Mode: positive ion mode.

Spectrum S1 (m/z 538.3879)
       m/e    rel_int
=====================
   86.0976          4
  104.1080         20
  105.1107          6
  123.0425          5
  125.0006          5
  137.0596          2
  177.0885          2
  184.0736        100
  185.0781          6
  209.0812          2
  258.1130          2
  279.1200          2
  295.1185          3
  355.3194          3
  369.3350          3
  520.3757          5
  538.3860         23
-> [M+H]+ of LPC 19:0, C27H56NO7P (rule-based lipid annotation). Retention time: 480 s.

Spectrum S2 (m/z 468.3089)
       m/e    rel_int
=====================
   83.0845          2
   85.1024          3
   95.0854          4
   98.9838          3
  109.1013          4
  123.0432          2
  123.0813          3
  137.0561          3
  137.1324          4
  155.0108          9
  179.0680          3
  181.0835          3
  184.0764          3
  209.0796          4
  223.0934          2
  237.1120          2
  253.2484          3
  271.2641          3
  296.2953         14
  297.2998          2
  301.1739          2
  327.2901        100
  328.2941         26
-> Level 3: LPE 17:0 | C22H46NO7P | [M+H]+. Retention time: 434 s.

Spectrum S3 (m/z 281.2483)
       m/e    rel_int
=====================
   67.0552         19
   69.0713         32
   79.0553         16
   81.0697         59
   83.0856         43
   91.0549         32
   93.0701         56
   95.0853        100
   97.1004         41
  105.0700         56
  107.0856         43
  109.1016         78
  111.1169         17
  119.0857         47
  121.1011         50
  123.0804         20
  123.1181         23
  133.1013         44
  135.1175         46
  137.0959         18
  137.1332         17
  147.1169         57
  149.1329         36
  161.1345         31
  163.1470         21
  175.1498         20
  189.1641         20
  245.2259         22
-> Composition C18H33O2+; not identified further. Estimated probability 1.00. Retention time: 509 s.

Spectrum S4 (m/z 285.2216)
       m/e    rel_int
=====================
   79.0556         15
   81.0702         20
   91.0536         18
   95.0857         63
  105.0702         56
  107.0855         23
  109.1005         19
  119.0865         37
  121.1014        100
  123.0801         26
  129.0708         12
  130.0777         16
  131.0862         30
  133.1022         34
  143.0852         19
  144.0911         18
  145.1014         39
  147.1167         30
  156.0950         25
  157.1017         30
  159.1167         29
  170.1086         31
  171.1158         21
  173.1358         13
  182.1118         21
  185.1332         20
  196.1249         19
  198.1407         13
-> Composition C20H29O+; not identified further. Estimated probability 1.00. Retention time: 482 s.
Possible structures (probability): Lynestrenol, C#CC1(O)CCC2C3CCC4=CCCCC4C3CCC21C as [M+H]+ (30%); C=CC1(C)C=C2CCC3C(C)(C(=O)O)CCCC3(C)C2CC1 as [M+H-H2O]+ (4%); 3,4-didehydro retinol, CC(C=CC1=C(C)C=CCC1(C)C)=CC=CC(C)=CCO as [M+H]+ (3%); not listed (63%)

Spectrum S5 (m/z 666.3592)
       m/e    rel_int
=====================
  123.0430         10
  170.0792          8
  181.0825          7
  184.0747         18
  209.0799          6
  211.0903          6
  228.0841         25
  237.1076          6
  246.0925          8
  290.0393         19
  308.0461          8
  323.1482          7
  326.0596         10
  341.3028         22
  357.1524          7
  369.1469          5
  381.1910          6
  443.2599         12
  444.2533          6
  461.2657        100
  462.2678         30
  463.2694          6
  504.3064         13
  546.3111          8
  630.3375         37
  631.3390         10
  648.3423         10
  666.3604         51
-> Ion C29H58NNaO12P+, likely [M+Na]+ of C29H58NO12P; structure open. Likely class: Glycerophospholipids. Estimated probability 0.93. Retention time: 441 s.
Possible structures for C29H58NO12P [M+Na]+ (probability): CCCCCCCCCCCCCCCCCC(=O)OCC(O)COP(=O)(O)OCCNCC1(O)OCC(O)C(O)C1O (11%); CCCCCCCCCCCCCCCCCC(=O)OCC(O)COP(=O)(O)OCCNC1OC(CO)C(O)C(O)C1O (in silico) (5%); CCCCCCCCCCCCCCCCCC(=O)OC(CO)COP(=O)(O)OCCNCC1(O)OCC(O)C(O)C1O (4%); not listed (80%)

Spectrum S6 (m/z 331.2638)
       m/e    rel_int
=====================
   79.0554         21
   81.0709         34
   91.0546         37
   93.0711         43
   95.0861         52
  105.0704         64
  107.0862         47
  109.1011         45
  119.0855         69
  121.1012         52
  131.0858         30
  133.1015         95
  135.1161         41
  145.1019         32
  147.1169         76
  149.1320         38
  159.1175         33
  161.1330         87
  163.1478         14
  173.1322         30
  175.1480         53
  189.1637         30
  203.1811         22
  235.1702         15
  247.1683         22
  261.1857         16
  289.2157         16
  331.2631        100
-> Ion C22H35O2+, likely [M+H]+ of C22H34O2; structure open. Estimated probability 0.71. Retention time: 513 s.

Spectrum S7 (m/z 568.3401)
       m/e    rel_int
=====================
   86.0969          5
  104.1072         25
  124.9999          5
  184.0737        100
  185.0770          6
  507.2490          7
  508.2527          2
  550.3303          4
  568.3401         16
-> Lipid: LPC 22:6 (C30H50NO7P, [M+H]+). Retention time: 409 s.

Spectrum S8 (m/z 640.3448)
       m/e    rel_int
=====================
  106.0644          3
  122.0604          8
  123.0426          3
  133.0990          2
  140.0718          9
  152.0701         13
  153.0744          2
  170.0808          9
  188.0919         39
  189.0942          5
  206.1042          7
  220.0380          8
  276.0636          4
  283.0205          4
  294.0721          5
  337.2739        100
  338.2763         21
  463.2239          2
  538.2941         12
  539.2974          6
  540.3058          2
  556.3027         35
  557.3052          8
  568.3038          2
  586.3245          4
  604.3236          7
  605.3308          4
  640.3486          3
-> Ion C29H55NO12P+, likely [M+H]+ of C29H54NO12P; structure open. Estimated probability 0.97. Retention time: 396 s.
Possible structures for C29H54NO12P [M+H]+ (probability): CCCCCC=CCC=CCCCCCCCC(=O)OCC(O)COP(=O)(O)OCCNCC1(O)OCC(O)C(O)C1O (44%); CCCCCC=CCC=CCCCCCCCC(=O)OC(CO)COP(=O)(O)OCCNCC1(O)OCC(O)C(O)C1O (27%); Hexosyl LPE 18:2, CCCCCC=CCC=CCCCCCCCC(=O)OC(CO)COP(=O)(O)OCCNC1OC(CO)C(O)C(O)C1O (6%); not listed (23%)

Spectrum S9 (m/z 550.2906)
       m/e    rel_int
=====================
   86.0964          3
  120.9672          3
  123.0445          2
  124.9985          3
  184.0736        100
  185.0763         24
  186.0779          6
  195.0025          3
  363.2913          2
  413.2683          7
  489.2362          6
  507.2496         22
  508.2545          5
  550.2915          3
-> Composition C27H46NNaO7P+; not identified further. Estimated probability 0.98. Retention time: 416 s.

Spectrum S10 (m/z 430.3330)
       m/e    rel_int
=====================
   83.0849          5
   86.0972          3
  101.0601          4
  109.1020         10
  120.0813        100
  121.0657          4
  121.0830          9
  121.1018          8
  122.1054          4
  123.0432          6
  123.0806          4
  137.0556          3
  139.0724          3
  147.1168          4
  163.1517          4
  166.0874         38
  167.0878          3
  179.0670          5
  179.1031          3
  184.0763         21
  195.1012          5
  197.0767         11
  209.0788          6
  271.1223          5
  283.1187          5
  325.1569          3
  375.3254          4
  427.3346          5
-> Composition C27H44NO3+; not identified further. Estimated probability 0.99. Retention time: 533 s.

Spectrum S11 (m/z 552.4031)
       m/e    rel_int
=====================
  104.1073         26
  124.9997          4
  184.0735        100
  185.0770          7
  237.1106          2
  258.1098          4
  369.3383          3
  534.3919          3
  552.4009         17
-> Lipid: LPC 20:0 (C28H58NO7P, [M+H]+). Branching and the place of the chain on the backbone are not determined. Retention time: 470 s.

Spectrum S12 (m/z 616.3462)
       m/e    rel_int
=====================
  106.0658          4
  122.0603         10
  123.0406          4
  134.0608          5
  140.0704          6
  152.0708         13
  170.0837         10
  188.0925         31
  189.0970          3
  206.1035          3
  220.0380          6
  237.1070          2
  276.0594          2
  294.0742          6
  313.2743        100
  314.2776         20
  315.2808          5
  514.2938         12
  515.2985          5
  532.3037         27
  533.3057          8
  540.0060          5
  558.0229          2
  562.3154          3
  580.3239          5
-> Ion C27H55NO12P+, likely [M+H]+ of C27H54NO12P; structure open. Estimated probability 0.91. Retention time: 407 s.
Possible structures for C27H54NO12P [M+H]+ (probability): CCCCCCCCCCCCCCCC(=O)OCC(O)COP(=O)(O)OCCNCC1(O)OCC(O)C(O)C1O (41%); CCCCCCCCCCCCCCCC(=O)OC(CO)COP(=O)(O)OCCNCC1(O)OCC(O)C(O)C1O (13%); not listed (46%)

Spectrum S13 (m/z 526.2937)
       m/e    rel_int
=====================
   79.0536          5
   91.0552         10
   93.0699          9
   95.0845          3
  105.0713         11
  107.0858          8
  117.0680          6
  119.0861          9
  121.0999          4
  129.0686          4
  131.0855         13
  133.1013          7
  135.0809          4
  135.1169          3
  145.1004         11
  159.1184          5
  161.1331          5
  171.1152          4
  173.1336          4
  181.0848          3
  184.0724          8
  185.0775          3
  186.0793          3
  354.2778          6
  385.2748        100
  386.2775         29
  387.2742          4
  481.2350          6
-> Composition C27H45NO7P+; not identified further. Likely class: Glycerophospholipids. Estimated probability 1.00. Retention time: 403 s.

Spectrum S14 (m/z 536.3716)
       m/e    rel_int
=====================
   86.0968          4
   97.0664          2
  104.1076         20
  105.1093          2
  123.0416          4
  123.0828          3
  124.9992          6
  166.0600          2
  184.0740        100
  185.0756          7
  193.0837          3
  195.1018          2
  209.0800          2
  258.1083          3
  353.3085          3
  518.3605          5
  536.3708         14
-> LPC 19:1, C27H54NO7P, [M+H]+; lysophosphatidylcholine by its class-specific fragments. Retention time: 449 s.

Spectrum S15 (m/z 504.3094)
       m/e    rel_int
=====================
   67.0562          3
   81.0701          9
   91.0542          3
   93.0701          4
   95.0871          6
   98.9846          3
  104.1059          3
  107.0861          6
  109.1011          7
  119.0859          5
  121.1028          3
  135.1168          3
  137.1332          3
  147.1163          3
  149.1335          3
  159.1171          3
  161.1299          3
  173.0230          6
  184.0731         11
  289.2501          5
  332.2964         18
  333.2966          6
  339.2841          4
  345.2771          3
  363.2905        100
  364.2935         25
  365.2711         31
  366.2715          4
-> Composition C25H47NO7P+; not identified further. Estimated probability 1.00. Retention time: 419 s.

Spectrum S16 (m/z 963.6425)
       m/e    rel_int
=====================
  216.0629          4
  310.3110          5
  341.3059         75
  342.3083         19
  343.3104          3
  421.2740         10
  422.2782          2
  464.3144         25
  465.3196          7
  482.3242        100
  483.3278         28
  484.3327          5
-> Composition C46H97N2O14P2+; not identified further. Likely class: Glycerophospholipids. Estimated probability 0.95. Retention time: 453 s.

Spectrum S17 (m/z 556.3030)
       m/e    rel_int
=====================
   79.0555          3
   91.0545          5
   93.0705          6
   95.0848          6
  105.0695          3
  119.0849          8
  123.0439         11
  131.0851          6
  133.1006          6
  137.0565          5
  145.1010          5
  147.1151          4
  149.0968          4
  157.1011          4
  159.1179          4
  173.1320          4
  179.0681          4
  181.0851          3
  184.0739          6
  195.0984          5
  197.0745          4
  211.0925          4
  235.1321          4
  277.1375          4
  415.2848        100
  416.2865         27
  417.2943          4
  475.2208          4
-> Composition C28H47NO8P+; not identified further. Estimated probability 0.97. Retention time: 428 s.

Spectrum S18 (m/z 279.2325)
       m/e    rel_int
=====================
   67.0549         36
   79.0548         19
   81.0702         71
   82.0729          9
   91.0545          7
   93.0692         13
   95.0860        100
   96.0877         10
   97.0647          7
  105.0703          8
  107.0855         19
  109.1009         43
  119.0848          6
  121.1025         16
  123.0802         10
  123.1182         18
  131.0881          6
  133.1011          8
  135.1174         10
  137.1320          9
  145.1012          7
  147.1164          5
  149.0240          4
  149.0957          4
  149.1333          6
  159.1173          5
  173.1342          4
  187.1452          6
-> Composition C18H31O2+; not identified further. Likely class: Fatty Acyls. Estimated probability 1.00. Retention time: 487 s.

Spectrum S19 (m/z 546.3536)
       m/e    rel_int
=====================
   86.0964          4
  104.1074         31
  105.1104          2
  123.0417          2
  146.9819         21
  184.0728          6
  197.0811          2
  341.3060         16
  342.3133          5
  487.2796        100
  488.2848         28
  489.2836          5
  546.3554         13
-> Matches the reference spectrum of LPC 18:0: C26H54NO7P, ion [M+Na]+. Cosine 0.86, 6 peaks. Retention time: 461 s.

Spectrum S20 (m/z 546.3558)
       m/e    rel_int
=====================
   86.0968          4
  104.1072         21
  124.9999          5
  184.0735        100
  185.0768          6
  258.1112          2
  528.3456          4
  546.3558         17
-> [M+H]+ of LPC 20:3, C28H52NO7P (rule-based lipid annotation). Retention time: 422 s.

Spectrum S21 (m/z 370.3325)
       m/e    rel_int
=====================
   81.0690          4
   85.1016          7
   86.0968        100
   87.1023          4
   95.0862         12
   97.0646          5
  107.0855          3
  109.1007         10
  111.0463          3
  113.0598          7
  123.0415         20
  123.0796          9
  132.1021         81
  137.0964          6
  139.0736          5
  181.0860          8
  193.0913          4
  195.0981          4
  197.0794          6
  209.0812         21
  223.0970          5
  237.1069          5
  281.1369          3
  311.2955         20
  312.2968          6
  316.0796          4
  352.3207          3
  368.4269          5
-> Composition C22H44NO3+; not identified further. Estimated probability 1.00. Retention time: 526 s.

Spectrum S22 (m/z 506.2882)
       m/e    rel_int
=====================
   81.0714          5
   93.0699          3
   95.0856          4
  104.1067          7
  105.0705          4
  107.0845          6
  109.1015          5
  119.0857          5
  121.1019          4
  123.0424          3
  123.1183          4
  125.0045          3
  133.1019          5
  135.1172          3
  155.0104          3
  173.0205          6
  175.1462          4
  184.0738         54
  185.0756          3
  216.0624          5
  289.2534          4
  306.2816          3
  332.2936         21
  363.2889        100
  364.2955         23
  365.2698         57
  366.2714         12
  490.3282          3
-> Composition C24H45NO8P+; not identified further. Estimated probability 0.95. Retention time: 418 s.

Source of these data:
Source given for the study: food metagenome
Mass spectrometer: maXis
Study design: Untargeted metabolomics of food samples from an Amazonian community along an urbanization gradient, compared with foods from a New York setting. Foods were extracted in ethanol and profiled by LC-MS/MS; no intervention design.
Preparation in this study: Ethanol extraction; C18 reversed-phase UHPLC; Bruker maXis Impact QTOF, positive polarity, LC-MS and LC-MS/MS.
Sample: extract: ethanol; material: food; food: Cow liver with onion; method: C18 RP-UHPLC, maXis Impact, positive mode; setting: Amazon food
Data set: UrbanizationGradient Foods
Repository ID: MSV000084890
